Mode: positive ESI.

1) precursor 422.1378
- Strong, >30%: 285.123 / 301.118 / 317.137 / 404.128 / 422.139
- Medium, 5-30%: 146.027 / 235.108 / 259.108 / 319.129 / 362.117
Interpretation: Ion formula C19H24N3O6S+; adduct and structure open. Class: Carboxylic acids and derivatives. Confidence 0.94. It comes off at 3.7 min.
Assigned peaks: 422.139 C19H24N3O6S+ precursor; 404.128 C19H22N3O5S+ loss of H2O; 362.117 C17H20N3O4S+ loss of C2H4O2; 319.129 C16H19N2O5+; 317.137 C16H19N3O4+•; 301.118 C16H17N2O4+; 285.123 C16H17N2O3+; 259.108 C14H15N2O3+; 235.108 C12H15N2O3+; 146.027 C5H8NO2S+

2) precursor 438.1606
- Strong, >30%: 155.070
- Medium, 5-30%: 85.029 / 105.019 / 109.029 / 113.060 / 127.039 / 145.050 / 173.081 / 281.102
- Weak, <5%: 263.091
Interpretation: Ion formula C17H28NO12+; adduct and structure open. Confidence 0.99. It comes off at 3.7 min.
Assigned peaks: 281.102 C14H17O6+; 263.091 C14H15O5+; 173.081 C8H13O4+; 155.070 C8H11O3+; 145.050 C6H9O4+; 127.039 C6H7O3+; 113.060 C6H9O2+; 109.029 C6H5O2+; 105.019 C3H5O4+; 85.029 C4H5O2+

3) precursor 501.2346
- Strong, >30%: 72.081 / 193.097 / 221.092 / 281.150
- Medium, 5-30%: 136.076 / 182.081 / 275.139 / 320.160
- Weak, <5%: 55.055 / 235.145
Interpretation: C25H33N4O7+; most likely C25H32N4O7 as [M+H]+. No structure assigned. Confidence 1.00. It comes off at 3.8 min.
Possible structures for C25H32N4O7 [M+H]+ (probability): CC(C)C(NC(=O)C(Cc1ccc(O)cc1)NC(=O)CN)C(=O)NC(Cc1ccc(O)cc1)C(=O)O (in silico) 22%; something else 78%
Assigned peaks: 320.160 C16H22N3O4+; 281.150 C14H21N2O4+; 275.139 C15H19N2O3+; 221.092 C11H13N2O3+; 193.097 C10H13N2O2+; 182.081 C9H12NO3+; 136.076 C8H10NO+; 72.081 C4H10N+

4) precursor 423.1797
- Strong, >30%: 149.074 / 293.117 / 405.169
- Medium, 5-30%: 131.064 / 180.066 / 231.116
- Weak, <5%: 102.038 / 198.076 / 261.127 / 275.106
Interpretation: C17H31N2O8S+; most likely C17H30N2O8S as [M+H]+. No structure assigned. Confidence 0.99. It comes off at 3.8 min.
Possible structures for C17H30N2O8S [M+H]+ (probability): CC(C)(CO)C(O)C(=O)NCCC(=O)NCCSC(=O)CC(O)CCC(=O)O 11%; CC(O)(CC(=O)O)CC(=O)SCCNC(=O)CCNC(=O)C(O)C(C)(C)CO (in silico) 5%; something else 84%
Assigned peaks: 405.169 C17H29N2O7S+ loss of H2O; 293.117 C11H21N2O5S+; 231.116 C10H19N2O2S+; 198.076 C9H12NO4+; 180.066 C9H10NO3+; 149.074 C5H13N2OS+; 131.064 C5H11N2S+

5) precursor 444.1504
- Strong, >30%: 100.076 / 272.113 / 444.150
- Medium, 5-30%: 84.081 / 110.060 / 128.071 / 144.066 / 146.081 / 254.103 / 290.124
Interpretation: Tentative composition C19H26NO11+. Confidence 0.67. It comes off at 3.8 min.
Assigned peaks: 444.150 C19H26NO11+ precursor; 290.124 C12H20NO7+; 272.113 C12H18NO6+; 254.103 C12H16NO5+; 146.081 C6H12NO3+; 144.066 C6H10NO3+; 128.071 C6H10NO2+; 110.060 C6H8NO+; 100.076 C5H10NO+; 84.081 C5H10N+

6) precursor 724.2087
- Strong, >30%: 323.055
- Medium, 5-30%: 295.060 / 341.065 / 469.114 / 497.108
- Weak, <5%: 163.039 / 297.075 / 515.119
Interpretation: C32H38NO18+; most likely C32H34O18 as [M+NH4]+. No structure assigned. Confidence 0.97. It comes off at 3.9 min.
Possible structures for C32H34O18 [M+NH4]+ (probability): O=C(OC1CC(O)(C(=O)O)CC(O)C1O)C1=Cc2cc(O)c(O)cc2C(c2ccc(O)c(O)c2)C1C(=O)OC1CC(O)(C(=O)O)CC(O)C1O 23%; O=C(C=Cc1ccc(O)c2c1C(C(=O)OC1CC(O)(C(=O)O)CC(O)C1O)C(c1ccc(O)c(O)c1)O2)OC1CC(O)(C(=O)O)CC(O)C1O 13%; O=C(C=Cc1cc(O)c2c(c1)C(C(=O)OC1CC(O)(C(=O)O)CC(O)C1O)C(c1ccc(O)c(O)c1)O2)OC1CC(O)(C(=O)O)CC(O)C1O 12%; O=C(C=Cc1cc(O)c(O)cc1-c1cc(O)c(O)cc1C=CC(=O)OC1CC(O)(C(=O)O)CC(O)C1O)OC1CC(O)(C(=O)O)CC(O)C1O 6%; something else 46%
Assigned peaks: 497.108 C25H21O11+; 469.114 C24H21O10+; 341.065 C18H13O7+; 323.055 C18H11O6+; 295.060 C17H11O5+

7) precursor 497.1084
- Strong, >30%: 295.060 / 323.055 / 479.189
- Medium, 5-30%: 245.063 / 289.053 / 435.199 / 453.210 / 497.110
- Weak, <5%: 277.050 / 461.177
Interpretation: Ion formula C25H21O11+; adduct and structure open. Confidence 0.97. It comes off at 3.9 min.
Assigned peaks: 497.110 C25H21O11+ precursor; 323.055 C18H11O6+; 295.060 C17H11O5+; 277.050 C17H9O4+

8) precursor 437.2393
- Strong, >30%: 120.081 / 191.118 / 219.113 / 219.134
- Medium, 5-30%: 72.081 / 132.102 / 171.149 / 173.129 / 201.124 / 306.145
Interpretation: C21H33N4O6+; most likely C21H32N4O6 as [M+H]+. No structure assigned. Class: Polypeptides. Confidence 0.98. It comes off at 4.0 min.
Assigned peaks: 306.145 C15H20N3O4+; 219.134 C9H19N2O4+; 219.113 C12H15N2O2+; 201.124 C9H17N2O3+; 191.118 C11H15N2O+; 173.129 C8H17N2O2+; 171.149 C9H19N2O+; 132.102 C6H14NO2+; 120.081 C8H10N+; 72.081 C4H10N+

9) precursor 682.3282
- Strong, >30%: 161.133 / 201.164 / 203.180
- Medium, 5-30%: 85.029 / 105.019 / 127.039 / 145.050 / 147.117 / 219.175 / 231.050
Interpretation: C30H52NO16+; most likely C30H48O16 as [M+NH4]+. No structure assigned. Confidence 0.98. It comes off at 4.0 min.
Assigned peaks: 231.050 C9H11O7+; 219.175 C15H23O+; 203.180 C15H23+; 201.164 C15H21+; 161.133 C12H17+; 147.117 C11H15+; 145.050 C6H9O4+; 127.039 C6H7O3+; 105.019 C3H5O4+; 85.029 C4H5O2+

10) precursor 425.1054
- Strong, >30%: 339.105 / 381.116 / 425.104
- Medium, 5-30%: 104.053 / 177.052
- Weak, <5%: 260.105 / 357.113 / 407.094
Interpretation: C17H22NaO11+; most likely C17H22O11 as [M+Na]+. No structure assigned. Confidence 0.96. It comes off at 4.0 min.
Possible structures for C17H22O11 [M+Na]+ (probability): O=C(O)CC(=O)OCC1OC(Oc2ccc(CCO)cc2O)C(O)C(O)C1O (in silico) 11%; O=C(O)CC(=O)OCC1OC(Oc2cc(CCO)ccc2O)C(O)C(O)C1O (in silico) 3%; something else 86%
Assigned peaks: 425.104 C17H22NaO11+ precursor; 381.116 C16H22NaO9+ loss of CO2; 339.105 C14H20NaO8+ loss of C3H2O3; 177.052 C8H10NaO3+

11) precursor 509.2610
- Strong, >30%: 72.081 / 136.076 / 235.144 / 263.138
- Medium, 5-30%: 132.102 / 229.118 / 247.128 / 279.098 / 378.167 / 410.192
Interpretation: C24H37N4O8+; most likely C24H36N4O8 as [M+H]+. No structure assigned. Confidence 0.97. It comes off at 4.1 min.
Possible structures for C24H36N4O8 [M+H]+ (probability): CC(C)CC(NC(=O)C(CC(=O)O)NC(=O)C(Cc1ccc(O)cc1)NC(=O)C(N)C(C)C)C(=O)O (in silico) 13%; CCC(C)C(NC(=O)C(CC(=O)O)NC(=O)C(Cc1ccc(O)cc1)NC(=O)C(N)C(C)C)C(=O)O (in silico) 3%; something else 84%
Assigned peaks: 410.192 C19H28N3O7+ loss of C5H9NO; 378.167 C18H24N3O6+; 279.098 C13H15N2O5+; 247.128 C10H19N2O5+; 235.144 C13H19N2O2+; 229.118 C10H17N2O4+; 136.076 C8H10NO+; 132.102 C6H14NO2+; 72.081 C4H10N+

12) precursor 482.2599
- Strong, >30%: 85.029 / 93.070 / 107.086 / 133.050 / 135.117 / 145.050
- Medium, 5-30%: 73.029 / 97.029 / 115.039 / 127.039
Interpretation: Level 3: related to the [M+NH4]+ ion of [(1S,5R)-6,6-Dimethylbicyclo[3.1.1]hept-2-en-2-yl]methyl 6-O-alpha-L-arabinopyranosyl-beta-D-glucopyranoside, CC1(C)C2CC=C(COC3OC(COC4OCC(O)C(O)C4O)C(O)C(O)C3O)C1C2, with +H2O (+18.0106 Da). That gives C21H40NO11+. The link is tentative. It comes off at 4.1 min.
Assigned peaks: 145.050 C6H9O4+; 135.117 C10H15+; 133.050 C5H9O4+; 127.039 C6H7O3+; 115.039 C5H7O3+; 107.086 C8H11+; 97.029 C5H5O2+; 93.070 C7H9+; 85.029 C4H5O2+; 73.029 C3H5O2+

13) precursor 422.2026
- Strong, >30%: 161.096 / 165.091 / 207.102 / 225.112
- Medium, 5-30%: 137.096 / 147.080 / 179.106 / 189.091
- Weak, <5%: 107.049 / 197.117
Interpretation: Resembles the [M+NH4]+ spectrum of a known compound (CC1=C(COC2OC(CO)C(O)C(O)C2O)C(C(CO)C(=O)O)CC1, m/z 380.1915); the precursor differs by +C2H2O. Ion C18H32NO10+, neutral C18H28O10. The scaffold is a hypothesis. It comes off at 4.1 min.
Assigned peaks: 225.112 C12H17O4+; 207.102 C12H15O3+; 189.091 C12H13O2+; 179.106 C11H15O2+; 165.091 C10H13O2+; 161.096 C11H13O+; 147.080 C10H11O+; 137.096 C9H13O+

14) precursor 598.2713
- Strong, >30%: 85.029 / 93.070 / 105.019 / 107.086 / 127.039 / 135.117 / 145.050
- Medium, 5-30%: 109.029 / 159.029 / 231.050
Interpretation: C25H44NO15+; most likely C25H40O15 as [M+NH4]+. No structure assigned. Confidence 1.00. It comes off at 4.1 min.
Assigned peaks: 231.050 C9H11O7+; 159.029 C6H7O5+; 145.050 C6H9O4+; 135.117 C10H15+; 127.039 C6H7O3+; 109.029 C6H5O2+; 107.086 C8H11+; 105.019 C3H5O4+; 93.070 C7H9+; 85.029 C4H5O2+

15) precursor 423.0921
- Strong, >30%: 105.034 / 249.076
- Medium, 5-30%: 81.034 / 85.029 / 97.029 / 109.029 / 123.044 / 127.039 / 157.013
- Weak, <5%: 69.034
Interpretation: C19H19O11+; most likely C19H18O11 as [M+H]+. No structure assigned. Class: Organooxygen compounds. Confidence 0.98. It comes off at 4.2 min.
Possible structures for C19H18O11 [M+H]+ (probability): O=C(OCC1OC(Oc2c(C(=O)O)occc2=O)C(O)C(O)C1O)c1ccccc1 (in silico) 20%; something else 80%
Assigned peaks: 249.076 C13H13O5+; 157.013 C6H5O5+; 127.039 C6H7O3+; 123.044 C7H7O2+; 109.029 C6H5O2+; 105.034 C7H5O+; 97.029 C5H5O2+; 85.029 C4H5O2+; 81.034 C5H5O+; 69.034 C4H5O+

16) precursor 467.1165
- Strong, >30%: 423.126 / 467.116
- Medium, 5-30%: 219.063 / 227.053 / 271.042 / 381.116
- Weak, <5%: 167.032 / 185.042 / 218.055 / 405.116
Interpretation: C19H24NaO12+; most likely C19H24O12 as [M+Na]+. No structure assigned. Class: Organooxygen compounds. Confidence 0.96. It comes off at 4.2 min.
Assigned peaks: 467.116 C19H24NaO12+ precursor; 423.126 C18H24NaO10+ loss of CO2; 381.116 C16H22NaO9+ loss of C3H2O3; 271.042 C9H12NaO8+; 227.053 C8H12NaO6+; 219.063 C10H12NaO4+; 167.032 C6H8NaO4+

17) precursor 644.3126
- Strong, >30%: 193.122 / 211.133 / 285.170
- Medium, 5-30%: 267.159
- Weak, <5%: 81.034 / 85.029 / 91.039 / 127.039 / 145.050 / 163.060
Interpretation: C27H50NO16+; most likely C27H46O16 as [M+NH4]+. No structure assigned. Confidence 0.96. It comes off at 4.3 min.
Assigned peaks: 285.170 C15H25O5+; 267.159 C15H23O4+; 211.133 C12H19O3+; 193.122 C12H17O2+; 163.060 C6H11O5+; 85.029 C4H5O2+

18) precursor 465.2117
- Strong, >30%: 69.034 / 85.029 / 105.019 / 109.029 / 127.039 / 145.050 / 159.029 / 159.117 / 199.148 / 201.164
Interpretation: Ion formula C24H33O9+; adduct and structure open. Class: Prenol lipids. Confidence 0.99. It comes off at 4.3 min.
Assigned peaks: 201.164 C15H21+; 199.148 C15H19+; 159.117 C12H15+; 159.029 C6H7O5+; 145.050 C6H9O4+; 127.039 C6H7O3+; 109.029 C6H5O2+; 105.019 C3H5O4+; 85.029 C4H5O2+; 69.034 C4H5O+

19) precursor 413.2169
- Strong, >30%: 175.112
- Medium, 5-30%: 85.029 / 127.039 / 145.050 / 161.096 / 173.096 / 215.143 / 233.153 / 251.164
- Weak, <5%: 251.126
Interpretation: C21H33O8+; most likely C21H32O8 as [M+H]+. No structure assigned. Class: Prenol lipids. Confidence 0.79. It comes off at 4.3 min.
Assigned peaks: 251.164 C15H23O3+; 233.153 C15H21O2+; 215.143 C15H19O+; 175.112 C12H15O+; 173.096 C12H13O+; 161.096 C11H13O+; 145.050 C6H9O4+; 127.039 C6H7O3+; 85.029 C4H5O2+

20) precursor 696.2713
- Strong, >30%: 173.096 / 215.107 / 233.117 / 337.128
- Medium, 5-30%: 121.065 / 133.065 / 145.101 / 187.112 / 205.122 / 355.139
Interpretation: Tentative composition C29H46NO18+. Another ion of the same compound would help confirm this. Confidence 0.69. It comes off at 4.4 min.
Assigned peaks: 355.139 C17H23O8+; 337.128 C17H21O7+; 233.117 C14H17O3+; 215.107 C14H15O2+; 205.122 C13H17O2+; 187.112 C13H15O+; 173.096 C12H13O+; 145.101 C11H13+; 133.065 C9H9O+; 121.065 C8H9O+

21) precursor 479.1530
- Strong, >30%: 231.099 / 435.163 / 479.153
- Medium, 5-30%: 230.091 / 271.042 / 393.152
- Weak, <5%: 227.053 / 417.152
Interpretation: Ion formula C21H28NaO11+; adduct and structure open. May be an in-source fragment. Confidence 1.00. It comes off at 4.4 min.
Assigned peaks: 479.153 C21H28NaO11+ precursor; 435.163 C20H28NaO9+ loss of CO2; 393.152 C18H26NaO8+ loss of C3H2O3; 271.042 C9H12NaO8+; 231.099 C12H16NaO3+; 230.091 C12H15NaO3+•

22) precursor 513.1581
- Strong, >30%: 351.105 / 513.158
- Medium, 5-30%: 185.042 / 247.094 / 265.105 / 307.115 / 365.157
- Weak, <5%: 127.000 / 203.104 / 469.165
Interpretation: C21H30NaO13+; most likely C21H30O13 as [M+Na]+. No structure assigned. Confidence 0.99. It comes off at 4.5 min.
Assigned peaks: 513.158 C21H30NaO13+ precursor; 365.157 C17H26NaO7+; 351.105 C15H20NaO8+; 307.115 C14H20NaO6+; 265.105 C12H18NaO5+; 247.094 C12H16NaO4+; 203.104 C11H16NaO2+; 185.042 C6H10NaO5+

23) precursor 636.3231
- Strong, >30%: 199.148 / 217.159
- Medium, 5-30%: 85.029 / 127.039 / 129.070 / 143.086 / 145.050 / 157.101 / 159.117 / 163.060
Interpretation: C29H50NO14+; most likely C29H46O14 as [M+NH4]+. No structure assigned. Class: Prenol lipids. Confidence 0.99. It comes off at 4.5 min.
Assigned peaks: 217.159 C15H21O+; 199.148 C15H19+; 163.060 C6H11O5+; 159.117 C12H15+; 157.101 C12H13+; 145.050 C6H9O4+; 143.086 C11H11+; 129.070 C10H9+; 127.039 C6H7O3+; 85.029 C4H5O2+

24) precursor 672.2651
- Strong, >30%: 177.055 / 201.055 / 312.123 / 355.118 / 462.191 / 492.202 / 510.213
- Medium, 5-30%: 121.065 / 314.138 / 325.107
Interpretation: C34H42NO13+; most likely C34H41NO13 as [M+H]+. No structure assigned. Confidence 0.98. It comes off at 4.6 min.
Assigned peaks: 510.213 C28H32NO8+; 492.202 C28H30NO7+; 462.191 C27H28NO6+; 355.118 C20H19O6+; 325.107 C19H17O5+; 314.138 C18H20NO4+; 312.123 C18H18NO4+; 201.055 C12H9O3+; 177.055 C10H9O3+; 121.065 C8H9O+

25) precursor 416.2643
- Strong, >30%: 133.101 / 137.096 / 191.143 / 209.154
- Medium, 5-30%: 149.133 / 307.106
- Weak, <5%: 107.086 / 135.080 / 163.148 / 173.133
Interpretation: Tentative composition C21H38NO7+. Confidence 0.76. It comes off at 4.7 min.
Assigned peaks: 209.154 C13H21O2+; 191.143 C13H19O+; 173.133 C13H17+; 149.133 C11H17+; 137.096 C9H13O+; 133.101 C10H13+

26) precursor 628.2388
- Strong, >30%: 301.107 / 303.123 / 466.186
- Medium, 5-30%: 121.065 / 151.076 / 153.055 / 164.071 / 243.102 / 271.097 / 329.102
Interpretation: C32H38NO12+; most likely C32H37NO12 as [M+H]+. No structure assigned. Confidence 0.91. It comes off at 4.7 min.
Assigned peaks: 466.186 C26H28NO7+; 329.102 C18H17O6+; 303.123 C17H19O5+; 301.107 C17H17O5+; 271.097 C16H15O4+; 243.102 C15H15O3+; 164.071 C9H10NO2+; 153.055 C8H9O3+; 151.076 C9H11O2+; 121.065 C8H9O+

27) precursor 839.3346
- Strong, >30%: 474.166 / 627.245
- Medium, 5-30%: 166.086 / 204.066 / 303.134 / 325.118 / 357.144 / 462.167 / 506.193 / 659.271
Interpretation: C41H51N4O15+; most likely C41H50N4O15 as [M+H]+. No structure assigned. Confidence 0.99. It comes off at 4.7 min.
Possible structures for C41H50N4O15 [M+H]+ (probability): Ep-PxB-2, COC(=O)C1C(=O)c2c([nH]c(Cc3[nH]c(C=O)c(C)c3CCOC3OC(CO)C(O)C(O)C3O)c2C)C1c1[nH]c(C=C2NC(=O)C(C(O)CO)=C2C)c(C)c1CCC(=O)O 30%; something else 70%
Assigned peaks: 506.193 C27H28N3O7+; 474.166 C26H24N3O6+; 462.167 C25H24N3O6+; 357.144 C19H21N2O5+; 325.118 C18H17N2O4+; 303.134 C16H19N2O4+; 204.066 C11H10NO3+; 166.086 C9H12NO2+

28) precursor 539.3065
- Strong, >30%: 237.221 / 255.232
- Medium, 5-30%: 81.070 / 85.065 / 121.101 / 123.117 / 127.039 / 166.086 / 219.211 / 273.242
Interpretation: C25H47O12+; most likely C25H46O12 as [M+H]+. No structure assigned. Confidence 0.96. It comes off at 4.8 min.
Assigned peaks: 273.242 C16H33O3+; 255.232 C16H31O2+; 237.221 C16H29O+; 219.211 C16H27+; 127.039 C6H7O3+; 123.117 C9H15+; 121.101 C9H13+; 85.065 C5H9O+; 81.070 C6H9+

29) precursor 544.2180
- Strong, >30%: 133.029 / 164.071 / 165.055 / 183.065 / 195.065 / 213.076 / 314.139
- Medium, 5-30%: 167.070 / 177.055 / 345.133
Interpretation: Tentative composition C28H34NO10+. Confidence 0.74. It comes off at 4.8 min.
Assigned peaks: 345.133 C19H21O6+; 314.139 C18H20NO4+; 213.076 C10H13O5+; 195.065 C10H11O4+; 183.065 C9H11O4+; 177.055 C10H9O3+; 167.070 C9H11O3+; 165.055 C9H9O3+; 164.071 C9H10NO2+; 133.029 C8H5O2+

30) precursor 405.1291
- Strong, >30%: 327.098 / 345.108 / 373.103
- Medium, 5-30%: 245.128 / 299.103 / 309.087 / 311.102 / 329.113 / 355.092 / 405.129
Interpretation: C19H21N2O8+; most likely C19H20N2O8 as [M+H]+. No structure assigned. Confidence 0.86. It comes off at 4.8 min.
Assigned peaks: 405.129 C19H21N2O8+ precursor; 373.103 C18H17N2O7+ loss of CH4O; 355.092 C18H15N2O6+ loss of CH6O2; 345.108 C17H17N2O6+ loss of C2H4O2; 329.113 C17H17N2O5+ loss of C2H4O3; 327.098 C17H15N2O5+ loss of C2H6O3; 311.102 C17H15N2O4+ loss of C2H6O4; 309.087 C17H13N2O4+ loss of C2H8O4; 299.103 C16H15N2O4+; 245.128 C14H17N2O2+

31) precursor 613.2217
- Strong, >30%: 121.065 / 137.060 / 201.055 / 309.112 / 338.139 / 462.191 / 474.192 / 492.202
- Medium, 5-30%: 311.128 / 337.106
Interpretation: C31H37N2O9S+; most likely C31H36N2O9S as [M+H]+. No structure assigned. Confidence 0.95. It comes off at 4.8 min.
Assigned peaks: 492.202 C28H30NO7+; 474.192 C28H28NO6+; 462.191 C27H28NO6+; 338.139 C20H20NO4+; 137.060 C8H9O2+; 121.065 C8H9O+

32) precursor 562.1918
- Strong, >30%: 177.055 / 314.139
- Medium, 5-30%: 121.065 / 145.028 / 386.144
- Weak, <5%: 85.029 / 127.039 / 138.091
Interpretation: Ion formula C27H32NO12+; adduct and structure open. Confidence 1.00. It comes off at 4.9 min.
Assigned peaks: 386.144 C17H24NO9+; 314.139 C18H20NO4+; 177.055 C10H9O3+; 145.028 C9H5O2+; 121.065 C8H9O+

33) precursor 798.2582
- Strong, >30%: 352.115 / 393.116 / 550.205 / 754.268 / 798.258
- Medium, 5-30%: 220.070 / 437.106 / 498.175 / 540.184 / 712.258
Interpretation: C37H45NNaO17+; most likely C37H45NO17 as [M+Na]+. No structure assigned. Class: Lignan glycosides. Confidence 0.96. It comes off at 4.9 min.
Assigned peaks: 798.258 C37H45NNaO17+ precursor; 754.268 C36H45NNaO15+ loss of CO2; 712.258 C34H43NNaO14+ loss of C3H2O3; 550.205 C28H33NNaO9+; 540.184 C26H31NNaO10+; 498.175 C24H29NNaO9+; 437.106 C18H22NaO11+; 393.116 C17H22NaO9+; 352.115 C18H19NNaO5+; 220.070 C10H13NaO4+•

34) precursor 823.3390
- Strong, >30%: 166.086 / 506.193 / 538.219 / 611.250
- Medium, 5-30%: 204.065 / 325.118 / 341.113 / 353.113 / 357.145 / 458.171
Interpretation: C41H51N4O14+; most likely C41H50N4O14 as [M+H]+. No structure assigned. Class: Tetrapyrroles and derivatives. Confidence 0.94. It comes off at 5.0 min.
Assigned peaks: 538.219 C28H32N3O8+; 506.193 C27H28N3O7+; 458.171 C26H24N3O5+; 357.145 C19H21N2O5+; 353.113 C19H17N2O5+; 341.113 C18H17N2O5+; 325.118 C18H17N2O4+; 204.065 C11H10NO3+; 166.086 C9H12NO2+

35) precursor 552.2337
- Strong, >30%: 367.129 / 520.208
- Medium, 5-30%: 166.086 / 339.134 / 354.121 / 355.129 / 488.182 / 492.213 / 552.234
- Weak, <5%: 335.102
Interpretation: C29H34N3O8+; most likely C29H33N3O8 as [M+H]+. No structure assigned. Class: Tetrapyrroles and derivatives. Confidence 0.91. It comes off at 5.1 min.
Assigned peaks: 552.234 C29H34N3O8+ precursor; 520.208 C28H30N3O7+ loss of CH4O; 492.213 C27H30N3O6+ loss of C2H4O2; 488.182 C27H26N3O6+ loss of C2H8O2; 367.129 C20H19N2O5+; 355.129 C19H19N2O5+; 339.134 C19H19N2O4+; 166.086 C9H12NO2+

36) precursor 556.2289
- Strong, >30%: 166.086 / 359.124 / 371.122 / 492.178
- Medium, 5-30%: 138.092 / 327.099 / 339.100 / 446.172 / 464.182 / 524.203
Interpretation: C28H34N3O9+; most likely C28H33N3O9 as [M+H]+. No structure assigned. Class: Tetrapyrroles and derivatives. Confidence 0.92. It comes off at 5.1 min.
Assigned peaks: 524.203 C27H30N3O8+ loss of CH4O; 492.178 C26H26N3O7+ loss of C2H8O2; 464.182 C25H26N3O6+ loss of C3H8O3; 446.172 C25H24N3O5+; 371.122 C16H21NO9+•; 359.124 C18H19N2O6+; 327.099 C17H15N2O5+; 166.086 C9H12NO2+; 138.092 C8H12NO+

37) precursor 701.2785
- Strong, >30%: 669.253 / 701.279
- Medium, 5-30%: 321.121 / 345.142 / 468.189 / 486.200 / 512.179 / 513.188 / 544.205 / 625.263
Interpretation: C35H42N4NaO10+; most likely C35H42N4O10 as [M+Na]+. No structure assigned. Class: Tetrapyrroles and derivatives. Confidence 0.93. It comes off at 5.1 min.
Possible structures for C35H42N4O10 [M+Na]+ (probability): Hv-NCC-1, COC(=O)C1C(=O)c2c([nH]c(Cc3[nH]c(C=O)c(C)c3CCO)c2C)C1c1[nH]c(CC2NC(=O)C(C(O)CO)=C2C)c(C)c1CCC(=O)O 40%; something else 60%
Assigned peaks: 701.279 C35H42N4NaO10+ precursor; 669.253 C34H38N4NaO9+ loss of CH4O; 625.263 C33H38N4NaO7+ loss of C2H4O3; 544.205 C28H31N3NaO7+; 512.179 C27H27N3NaO6+; 486.200 C26H29N3NaO5+; 468.189 C26H27N3NaO4+; 345.142 C16H22N2NaO5+; 321.121 C17H18N2NaO3+

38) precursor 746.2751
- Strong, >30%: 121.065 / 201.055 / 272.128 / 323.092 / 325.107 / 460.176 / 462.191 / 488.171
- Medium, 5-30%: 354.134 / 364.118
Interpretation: C39H44N3O10S+; most likely C39H43N3O10S as [M+H]+. No structure assigned. Confidence 0.97. It comes off at 5.2 min.
Possible structures for C39H43N3O10S [M+H]+ (probability): COc1cc(C(SCC(N)C(=O)O)C2C(=O)N(CCc3ccc(O)cc3)C(c3ccc(O)c(OC)c3)C2C(=O)NCCc2ccc(O)cc2)ccc1O (in silico) 7%; COc1cc(C=C(C(=O)NCCc2ccc(O)cc2)C(C(=O)NCCc2ccc(O)cc2)C(SCC(N)C(=O)O)c2ccc(O)c(OC)c2)ccc1O (in silico) 5%; something else 88%
Assigned peaks: 121.065 C8H9O+

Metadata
Species named by the depositors: Viridiplantae
MS platform: Orbitrap Fusion
Setting: botanical garden, adult live plants
Study: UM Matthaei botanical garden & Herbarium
Keywords: Plant peptides
Accession: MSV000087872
